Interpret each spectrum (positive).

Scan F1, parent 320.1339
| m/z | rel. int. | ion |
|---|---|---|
| 69.0338 | 5 | C4H5O+ |
| 85.0284 | 32 | C4H5O2+ |
| 97.0284 | 11 | C5H5O2+ |
| 109.0284 | 53 | C6H5O2+ |
| 110.0330 | 4 |  |
| 125.0234 | 7 | C6H5O3+ |
| 127.0391 | 10 | C6H7O3+ |
| 141.0547 | 100 | C7H9O3+ |
| 142.0580 | 11 |  |
| 145.0496 | 13 | C6H9O4+ |
| 157.0495 | 15 | C7H9O4+ |
-> C13H22NO8+; most likely C13H18O8 as [M+NH4]+. No structure assigned. Likely class: Organooxygen compounds. Confidence 1.00. Eluted at 26 s.
Possible structures for C13H18O8 [M+NH4]+ (probability): Methoxybenzenediol + O-Hex, COc1cc(O)ccc1OC1OC(CO)C(O)C(O)C1O 26%; COc1cc(O)cc(OC2OC(CO)C(O)C(O)C2O)c1 13%; Tachioside, COc1cc(OC2OC(CO)C(O)C(O)C2O)ccc1O 12%; COc1ccc(O)c(OC2OC(CO)C(O)C(O)C2O)c1 7%; COc1c(O)cccc1OC1OC(CO)C(O)C(O)C1O 6%; something else 36%

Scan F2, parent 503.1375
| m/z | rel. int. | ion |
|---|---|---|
| 85.0286 | 7 | C4H5O2+ |
| 97.0284 | 7 | C5H5O2+ |
| 127.0402 | 4 | C6H7O3+ |
| 145.0515 | 4 |  |
| 175.0600 | 5 | C7H11O5+ |
| 177.0158 | 23 | C7H6NaO4+ |
| 178.0235 | 11 |  |
| 179.0319 | 6 | C7H8NaO4+ |
| 185.0420 | 8 | C6H10NaO5+ |
| 309.0616 | 3 |  |
| 340.0756 | 10 |  |
| 341.0839 | 78 | C13H18NaO9+ |
| 342.0870 | 13 |  |
| 503.1370 | 100 | C19H28NaO14+ precursor |
-> C19H28NaO14+; most likely C19H28O14 as [M+Na]+. No structure assigned. Likely class: Organooxygen compounds. Confidence 0.97. Eluted at 23 s.
Possible structures for C19H28O14 [M+Na]+ (probability): COc1cc(O)cc(OC2OC(CO)C(O)C(O)C2O)c1OC1OC(CO)C(O)C(O)C1O (in silico) 11%; COc1c(OC2OC(CO)C(O)C(O)C2O)ccc(OC2OC(CO)C(O)C(O)C2O)c1O (in silico) 4%; COc1cc(OC2OC(CO)C(O)C(O)C2O)cc(O)c1OC1OC(CO)C(O)C(O)C1O (in silico) 4%; something else 81%

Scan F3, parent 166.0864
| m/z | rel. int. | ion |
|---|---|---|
| 84.9597 | 17 |  |
| 120.0808 | 100 | C8H10N+ (loss of CH2O2) |
| 121.0842 | 11 |  |
-> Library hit: Phenylalanine; C9H11NO2; [M+H]+; NC(Cc1ccccc1)C(=O)O. (Organic acids and derivatives > Carboxylic acids and derivatives). Eluted at 28 s.

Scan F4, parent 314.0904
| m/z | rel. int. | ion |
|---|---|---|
| 97.0284 | 54 | C5H5O2+ |
| 136.0619 | 100 |  |
| 137.0665 | 6 |  |
| 143.0162 | 4 | C6H7O2S+ |
| 164.0566 | 5 | C6H6N5O+ |
| 296.0789 | 5 |  |
| 314.0895 | 12 | C11H16N5O4S+ precursor |
-> C11H15N5O4S, [M+H]+: 5'-Deoxy-5'-(methylsulfinyl)adenosine or an isomer (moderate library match). CS(=O)CC1OC(n2cnc3c(N)ncnc32)C(O)C1O. Compound class: Nucleosides, nucleotides, and analogues > 5'-deoxyribonucleosides. Eluted at 20 s.

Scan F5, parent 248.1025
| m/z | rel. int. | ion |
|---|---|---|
| 82.0652 | 13 | C5H8N+ |
| 90.9476 | 4 |  |
| 94.0650 | 15 | C6H8N+ |
| 95.0603 | 48 | C5H7N2+ |
| 132.0809 | 8 | C9H10N+ |
| 162.9690 | 5 |  |
| 174.1026 | 18 | C10H12N3+ (loss of C2H2O3) |
| 176.1182 | 100 | C10H14N3+ (loss of C2O3) |
| 177.1219 | 14 |  |
| 184.9555 | 4 |  |
| 202.1007 | 6 |  |
| 207.9692 | 5 |  |
| 220.1078 | 10 | C11H14N3O2+ (loss of CO) |
| 224.9279 | 4 |  |
| 226.9263 | 5 |  |
| 230.0959 | 11 |  |
-> The ion is C12H14N3O3+. Likely class: Carboxylic acids and derivatives. Confidence 0.98. Eluted at 23 s.

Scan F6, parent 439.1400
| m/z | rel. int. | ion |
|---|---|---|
| 61.0291 | 2 | C2H5O2+ |
| 69.0343 | 3 | C4H5O+ |
| 73.0292 | 2 | C3H5O2+ |
| 85.0284 | 23 | C4H5O2+ |
| 91.0389 | 3 | C3H7O3+ |
| 96.9218 | 5 |  |
| 97.0283 | 9 | C5H5O2+ |
| 98.9189 | 2 |  |
| 98.9841 | 15 |  |
| 127.0390 | 13 | C6H7O3+ |
| 145.0496 | 15 | C6H9O4+ |
| 158.9945 | 2 |  |
| 163.0599 | 6 | C6H11O5+ |
| 173.0296 | 2 | C3H9O8+ |
| 189.0072 | 3 |  |
| 203.0426 | 2 |  |
| 219.0157 | 3 |  |
| 245.0499 | 2 | C6H13O10+ |
| 275.0048 | 4 |  |
| 277.0886 | 29 | C9H18NaO8+ |
| 278.0920 | 3 |  |
| 439.1421 | 100 | C15H28NaO13+ precursor |
-> C15H28NaO13+; most likely C15H28O13 as [M+Na]+. No structure assigned. Confidence 0.90. Eluted at 17 s.

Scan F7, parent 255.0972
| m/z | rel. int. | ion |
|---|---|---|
| 84.0444 | 4 | C4H6NO+ |
| 85.0284 | 19 | C4H5O2+ |
| 87.0440 | 5 | C4H7O2+ |
| 102.0549 | 7 | C4H8NO2+ |
| 113.9637 | 6 |  |
| 126.0550 | 67 | C6H8NO2+ |
| 127.0585 | 4 |  |
| 130.0500 | 100 | C5H8NO3+ |
| 131.0535 | 6 |  |
| 170.0447 | 15 | C7H8NO4+ (loss of C4H7NO) |
| 255.0974 | 5 | C11H15N2O5+ precursor |
-> The ion is C11H15N2O5+. Likely class: Carboxylic acids and derivatives. Confidence 1.00. Eluted at 20 s.

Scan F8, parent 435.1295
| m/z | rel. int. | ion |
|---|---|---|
| 85.0290 | 9 | C4H5O2+ |
| 97.0289 | 7 | C5H5O2+ |
| 123.0453 | 38 | C7H7O2+ |
| 139.0406 | 11 |  |
| 147.0456 | 9 |  |
| 151.0393 | 83 | C8H7O3+ |
| 153.0567 | 7 |  |
| 165.0569 | 11 |  |
| 167.0714 | 12 | C9H11O3+ |
| 185.0443 | 7 | C8H9O5+ |
| 191.8887 | 7 |  |
| 193.0882 | 24 |  |
| 219.8791 | 8 |  |
| 303.0853 | 100 | C16H15O6+ |
| 304.0925 | 31 |  |
| 365.3787 | 7 |  |
| 369.1253 | 7 |  |
-> C21H23O10+; most likely C21H22O10 as [M+H]+. No structure assigned. Confidence 0.82. Eluted at 34 s.
Possible structures for C21H22O10 [M+H]+ (probability): OCC1OC2(Cc3c(cc(O)c4c3OC(c3ccc(O)c(O)c3)C(O)C4)O2)C(O)C1O 10%; Oc1ccc(C2Oc3c(c(O)cc4c3CC3(OCC(O)C(O)C3O)O4)CC2O)cc1O 8%; something else 82%

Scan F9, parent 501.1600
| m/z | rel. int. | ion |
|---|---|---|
| 85.0289 | 5 | C4H5O2+ |
| 97.0295 | 17 | C5H5O2+ |
| 137.0597 | 100 | C8H9O2+ |
| 138.0647 | 13 |  |
| 157.0513 | 12 |  |
| 317.0893 | 15 | C13H17O9+ |
| 447.3518 | 4 |  |
| 501.1581 | 59 | C20H30NaO13+ precursor |
-> C20H30NaO13+; most likely C20H30O13 as [M+Na]+. No structure assigned. Confidence 0.93. Eluted at 35 s.

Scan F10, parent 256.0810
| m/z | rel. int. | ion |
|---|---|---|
| 85.0284 | 40 | C4H5O2+ |
| 113.9637 | 6 |  |
| 126.0550 | 100 | C6H8NO2+ |
| 127.0585 | 8 |  |
| 130.0500 | 18 | C5H8NO3+ |
| 131.0339 | 6 | C5H7O4+ |
| 170.0447 | 5 | C7H8NO4+ (loss of C4H6O2) |
| 198.9691 | 5 |  |
| 234.9898 | 7 |  |
| 256.0810 | 55 | C11H14NO6+ precursor |
-> The ion is C11H14NO6+. Confidence 0.99. Eluted at 22 s.
Possible structures for C11H13NO6 [M+H]+ (probability): Diroximel, COC(=O)C=CC(=O)OCCN1C(=O)CCC1=O 34%; 2-(3-hydroxy-2-methyl-4-oxo-1-pyridinyl)pentanedioic acid, Cc1c(O)c(=O)ccn1C(CCC(=O)O)C(=O)O 20%; something else 46%

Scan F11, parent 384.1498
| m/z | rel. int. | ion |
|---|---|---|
| 69.0340 | 5 | C4H5O+ |
| 73.0290 | 5 | C3H5O2+ |
| 85.0286 | 19 | C4H5O2+ |
| 97.0284 | 59 | C5H5O2+ |
| 115.0390 | 29 | C5H7O3+ |
| 127.0406 | 9 |  |
| 157.0495 | 100 | C7H9O4+ |
| 158.0550 | 9 |  |
| 217.0701 | 21 | C9H13O6+ |
| 252.0746 | 4 |  |
| 272.8536 | 5 |  |
-> C14H26NO11+; most likely C14H22O11 as [M+NH4]+. No structure assigned. Likely class: Organooxygen compounds. Confidence 0.99. Eluted at 35 s.

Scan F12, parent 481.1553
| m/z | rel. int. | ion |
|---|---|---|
| 69.0342 | 9 | C4H5O+ |
| 73.0292 | 6 | C3H5O2+ |
| 85.0284 | 83 | C4H5O2+ |
| 97.0293 | 35 | C5H5O2+ |
| 103.0395 | 10 | C4H7O3+ |
| 109.0292 | 10 | C6H5O2+ |
| 115.0400 | 6 | C5H7O3+ |
| 125.0248 | 36 | C6H5O3+ |
| 127.0404 | 29 | C6H7O3+ |
| 141.0562 | 7 |  |
| 145.0514 | 32 |  |
| 157.0495 | 100 | C7H9O4+ |
| 163.0408 | 7 |  |
| 167.0713 | 9 | C9H11O3+ |
| 169.0512 | 10 |  |
| 181.0521 | 28 |  |
| 193.0521 | 26 |  |
| 205.0523 | 6 |  |
| 223.0602 | 43 | C11H11O5+ |
| 265.0734 | 6 |  |
| 283.0842 | 11 |  |
| 440.6653 | 6 |  |
-> C19H29O14+; most likely C19H28O14 as [M+H]+. No structure assigned. Confidence 0.98. Eluted at 25 s.

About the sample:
Sample origin: Homo sapiens
MS platform: Q Exactive
Preparation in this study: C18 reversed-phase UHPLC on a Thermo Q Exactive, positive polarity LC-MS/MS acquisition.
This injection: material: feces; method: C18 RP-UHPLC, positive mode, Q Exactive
Dataset: ONR HumanStudy
Keywords: Sleep
Repository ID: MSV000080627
